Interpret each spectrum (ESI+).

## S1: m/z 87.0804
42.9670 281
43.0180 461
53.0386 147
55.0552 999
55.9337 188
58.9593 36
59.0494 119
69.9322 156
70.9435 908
Ion C5H11O+, likely [M+H]+ of C5H10O; structure open. Likely class: Organooxygen compounds.
Chance of each structure for C5H10O [M+H]+: 2-Pentanone, CCCC(C)=O: 0.14 | 2-methyl-3-buten-2-ol, C=CC(C)(C)O: 0.05 | 2-penten-1-ol, CCC=CCO: 0.05 | PRENOL, CC(C)=CCO: 0.03 | none of these: 0.73
Peaks: 59.0494 C3H7O+ (C2H4 lost) | 55.0552 C4H7+ (CH4O lost) | 53.0386 C4H5+ (CH6O lost) | 43.0180 C2H3O+ (C3H8 lost)

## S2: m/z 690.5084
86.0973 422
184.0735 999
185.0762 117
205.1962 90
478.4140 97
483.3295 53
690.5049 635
[M+H]+ of PC 29:1, C37H72NO8P (rule-based lipid annotation).
Peaks: 690.5049 C37H73NO8P+ (precursor) | 205.1962 C15H25+ | 184.0735 C5H15NO4P+ | 86.0973 C5H12N+

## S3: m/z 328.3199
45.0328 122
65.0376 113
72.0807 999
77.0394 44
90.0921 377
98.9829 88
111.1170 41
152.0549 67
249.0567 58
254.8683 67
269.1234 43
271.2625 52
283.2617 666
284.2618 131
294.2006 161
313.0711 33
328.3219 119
Ion C20H42NO2+, likely [M+H]+ of C20H41NO2; structure open.
Chance of each structure for C20H41NO2 [M+H]+: 2-(dimethylamino)ethyl hexadecanoate, CCCCCCCCCCCCCCCC(=O)OCCN(C)C: 0.15 | 1-(dimethylamino)ethyl hexadecanoate, CCCCCCCCCCCCCCCC(=O)OC(C)N(C)C: 0.07 | none of these: 0.78
Peaks: 328.3219 C20H42NO2+ (precursor) | 283.2617 C18H35O2+ (C2H7N lost) | 271.2625 C17H35O2+ (C3H7N lost) | 111.1170 C8H15+ | 90.0921 C4H12NO+ | 77.0394 C6H5+ | 72.0807 C4H10N+ | 65.0376 C5H5+ | 45.0328 C2H5O+

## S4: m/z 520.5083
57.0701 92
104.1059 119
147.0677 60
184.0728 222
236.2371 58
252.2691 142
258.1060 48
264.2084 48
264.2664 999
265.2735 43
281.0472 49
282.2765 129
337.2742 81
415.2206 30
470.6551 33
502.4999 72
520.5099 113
[M+H-H2O]+ of Cer 18:1;O2/16:0, C34H67NO3 (rule-based lipid annotation).
Peaks: 520.5099 C34H66NO2+ (precursor) | 502.4999 C34H64NO+ (H2O lost) | 264.2664 C18H34N+ | 252.2691 C17H34N+ | 236.2371 C16H30N+ | 57.0701 C4H9+

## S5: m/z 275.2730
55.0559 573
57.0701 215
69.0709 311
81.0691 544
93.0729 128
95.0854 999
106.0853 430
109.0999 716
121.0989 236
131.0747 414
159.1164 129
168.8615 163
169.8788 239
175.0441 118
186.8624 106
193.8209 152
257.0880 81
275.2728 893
Ion formula C20H35+; adduct and structure open.
Peaks: 275.2728 C20H35+ (precursor) | 109.0999 C8H13+ | 95.0854 C7H11+ | 81.0691 C6H9+ | 69.0709 C5H9+ | 57.0701 C4H9+

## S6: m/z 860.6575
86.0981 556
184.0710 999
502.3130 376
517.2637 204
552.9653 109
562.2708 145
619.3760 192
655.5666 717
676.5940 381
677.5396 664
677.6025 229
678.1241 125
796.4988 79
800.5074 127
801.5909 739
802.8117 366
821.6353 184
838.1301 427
No annotation.

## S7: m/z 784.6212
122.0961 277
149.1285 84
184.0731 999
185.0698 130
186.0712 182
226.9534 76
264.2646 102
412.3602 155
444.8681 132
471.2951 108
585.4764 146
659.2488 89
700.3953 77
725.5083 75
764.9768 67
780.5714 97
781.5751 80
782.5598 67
Ion formula probably C45H87NO7P+.
Peaks: 184.0731 C5H15NO4P+ | 122.0961 C8H12N+

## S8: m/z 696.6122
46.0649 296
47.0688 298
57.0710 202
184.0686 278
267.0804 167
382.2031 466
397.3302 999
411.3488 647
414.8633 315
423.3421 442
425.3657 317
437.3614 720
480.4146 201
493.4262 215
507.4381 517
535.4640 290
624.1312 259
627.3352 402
Ion formula probably C42H82NO6+.
Peaks: 507.4381 C32H59O4+ | 493.4262 C31H57O4+ | 437.3614 C27H49O4+ | 411.3488 C25H47O4+ | 397.3302 C24H45O4+ | 57.0710 C4H9+

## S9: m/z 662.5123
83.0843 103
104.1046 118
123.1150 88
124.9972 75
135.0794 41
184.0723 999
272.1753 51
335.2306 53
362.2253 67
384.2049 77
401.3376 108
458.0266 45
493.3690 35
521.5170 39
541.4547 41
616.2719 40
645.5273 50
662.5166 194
[M+H]+ of PC O-28:1, C36H72NO7P (rule-based lipid annotation).
Peaks: 662.5166 C36H73NO7P+ (precursor) | 184.0723 C5H15NO4P+ | 135.0794 C9H11O+ | 83.0843 C6H11+

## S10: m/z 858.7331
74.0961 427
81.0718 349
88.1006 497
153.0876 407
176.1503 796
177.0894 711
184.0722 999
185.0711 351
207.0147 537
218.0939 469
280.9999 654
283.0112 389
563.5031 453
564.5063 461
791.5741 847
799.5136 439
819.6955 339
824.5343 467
Lipid: PC O-42:1 (C50H100NO7P, [M+H]+). Only the total of carbons and double bonds is known.
Peaks: 563.5031 C36H67O4+ | 218.0939 C9H17NO3P+ | 184.0722 C5H15NO4P+ | 177.0894 C11H13O2+ | 74.0961 C4H12N+

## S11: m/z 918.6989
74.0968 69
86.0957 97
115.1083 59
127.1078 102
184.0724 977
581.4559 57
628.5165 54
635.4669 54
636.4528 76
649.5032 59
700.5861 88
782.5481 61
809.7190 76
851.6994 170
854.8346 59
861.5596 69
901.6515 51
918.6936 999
phosphatidylcholine; PC 46:6; C54H96NO8P; [M+H]+.
Peaks: 918.6936 C54H97NO8P+ (precursor) | 700.5861 C44H78NO5+ | 184.0724 C5H15NO4P+ | 86.0957 C5H12N+ | 74.0968 C4H12N+

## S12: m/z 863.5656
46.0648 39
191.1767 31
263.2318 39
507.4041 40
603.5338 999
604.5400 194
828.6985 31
Ion C45H84O13P+, likely [M+H]+ of C45H83O13P; structure open. Likely class: Glycerophospholipids.
Peaks: 603.5338 C39H71O4+ | 507.4041 C31H55O5+

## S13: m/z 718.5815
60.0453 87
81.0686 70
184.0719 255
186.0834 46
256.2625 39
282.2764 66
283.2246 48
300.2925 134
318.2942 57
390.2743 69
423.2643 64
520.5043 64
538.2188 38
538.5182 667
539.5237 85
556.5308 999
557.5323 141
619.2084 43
[M+H]+ of HexCer 34:0;O3, C40H79NO9.
Peaks: 556.5308 C34H70NO4+ | 538.5182 C34H68NO3+ | 520.5043 C34H66NO2+ | 283.2246 C17H31O3+ | 184.0719 C9H12O4+• | 81.0686 C6H9+ | 60.0453 C2H6NO+

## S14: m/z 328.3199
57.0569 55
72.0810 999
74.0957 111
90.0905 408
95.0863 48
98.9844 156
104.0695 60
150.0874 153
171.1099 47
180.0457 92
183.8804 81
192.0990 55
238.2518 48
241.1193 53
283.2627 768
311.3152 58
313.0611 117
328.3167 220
Ion C20H42NO2+, likely [M+H]+ of C20H41NO2; structure open.
Chance of each structure for C20H41NO2 [M+H]+: 2-(dimethylamino)ethyl hexadecanoate, CCCCCCCCCCCCCCCC(=O)OCCN(C)C: 0.15 | 1-(dimethylamino)ethyl hexadecanoate, CCCCCCCCCCCCCCCC(=O)OC(C)N(C)C: 0.07 | none of these: 0.78
Peaks: 328.3167 C20H42NO2+ (precursor) | 283.2627 C18H35O2+ (C2H7N lost) | 238.2518 C16H32N+ (C4H10O2 lost) | 104.0695 C4H10NO2+ | 95.0863 C7H11+ | 90.0905 C4H12NO+ | 74.0957 C4H12N+ | 72.0810 C4H10N+

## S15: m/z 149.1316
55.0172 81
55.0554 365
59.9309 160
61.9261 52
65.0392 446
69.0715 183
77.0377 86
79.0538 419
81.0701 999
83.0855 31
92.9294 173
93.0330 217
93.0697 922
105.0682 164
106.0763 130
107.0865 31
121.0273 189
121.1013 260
Ion formula C11H17+; adduct and structure open.
Peaks: 121.1013 C9H13+ (C2H4 lost) | 93.0697 C7H9+ (C4H8 lost) | 81.0701 C6H9+ (C5H8 lost) | 79.0538 C6H7+ (C5H10 lost) | 77.0377 C6H5+ (C5H12 lost) | 65.0392 C5H5+ (C6H12 lost)

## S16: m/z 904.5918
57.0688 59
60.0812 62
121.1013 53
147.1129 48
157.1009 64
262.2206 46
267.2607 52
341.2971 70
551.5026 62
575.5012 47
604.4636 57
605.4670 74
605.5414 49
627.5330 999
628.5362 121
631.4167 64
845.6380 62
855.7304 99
Fragments are those of a phosphatidylinositol. Mass fits PI 38:4, C47H83O13P, as [M+NH4]+. Only the total of carbons and double bonds is known.
Peaks: 631.4167 C30H64O11P+ | 627.5330 C41H71O4+ | 605.4670 C37H66O4P+ | 575.5012 C37H67O4+ | 551.5026 C35H67O4+ | 157.1009 C12H13+ | 121.1013 C9H13+ | 57.0688 C4H9+

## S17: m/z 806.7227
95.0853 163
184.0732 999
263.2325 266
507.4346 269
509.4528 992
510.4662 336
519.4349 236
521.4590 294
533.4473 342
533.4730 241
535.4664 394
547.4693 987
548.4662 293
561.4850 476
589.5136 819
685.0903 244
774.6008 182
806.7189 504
Level 4: C50H96NO6+.
Peaks: 806.7189 C50H96NO6+ (precursor) | 561.4850 C36H65O4+ | 548.4662 C34H62NO4+ | 547.4693 C35H63O4+ | 533.4730 C31H65O6+ | 521.4590 C33H61O4+ | 509.4528 C32H61O4+ | 184.0732 C9H12O4+• | 95.0853 C7H11+

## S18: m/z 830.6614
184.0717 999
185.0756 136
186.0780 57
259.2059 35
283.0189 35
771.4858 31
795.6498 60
Fragments are those of a phosphatidylcholine. Mass fits PC 39:1, C47H92NO8P, as [M+H]+. Only the total of carbons and double bonds is known.
Peaks: 184.0717 C5H15NO4P+

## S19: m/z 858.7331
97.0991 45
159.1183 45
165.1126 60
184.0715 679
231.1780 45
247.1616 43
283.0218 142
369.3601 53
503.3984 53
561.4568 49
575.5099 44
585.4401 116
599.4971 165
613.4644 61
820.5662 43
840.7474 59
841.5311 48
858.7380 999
Lipid: PC O-42:1 (C50H100NO7P, [M+H]+). Only the total of carbons and double bonds is known.
Peaks: 858.7380 C50H101NO7P+ (precursor) | 184.0715 C9H12O4+• | 165.1126 C7H17O4+

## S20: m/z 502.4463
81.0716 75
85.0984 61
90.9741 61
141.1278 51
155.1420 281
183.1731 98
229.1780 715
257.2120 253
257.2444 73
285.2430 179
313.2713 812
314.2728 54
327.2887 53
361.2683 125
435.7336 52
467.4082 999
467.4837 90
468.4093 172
Lipid: DG 10:0_16:0 (C29H56O5, [M+NH4]+).
Peaks: 467.4082 C29H55O4+ (H2O + NH3 lost) | 327.2887 C20H39O3+ | 313.2713 C19H37O3+ | 285.2430 C17H33O3+ | 257.2120 C15H29O3+ | 229.1780 C13H25O3+ | 183.1731 C12H23O+ | 155.1420 C10H19O+ | 141.1278 C9H17O+

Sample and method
Source: Homo sapiens
Instrument: 6545 Q-TOF LC/MS
Study: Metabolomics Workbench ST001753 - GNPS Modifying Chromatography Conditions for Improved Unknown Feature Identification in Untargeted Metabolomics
Keywords: GNPS
Accession: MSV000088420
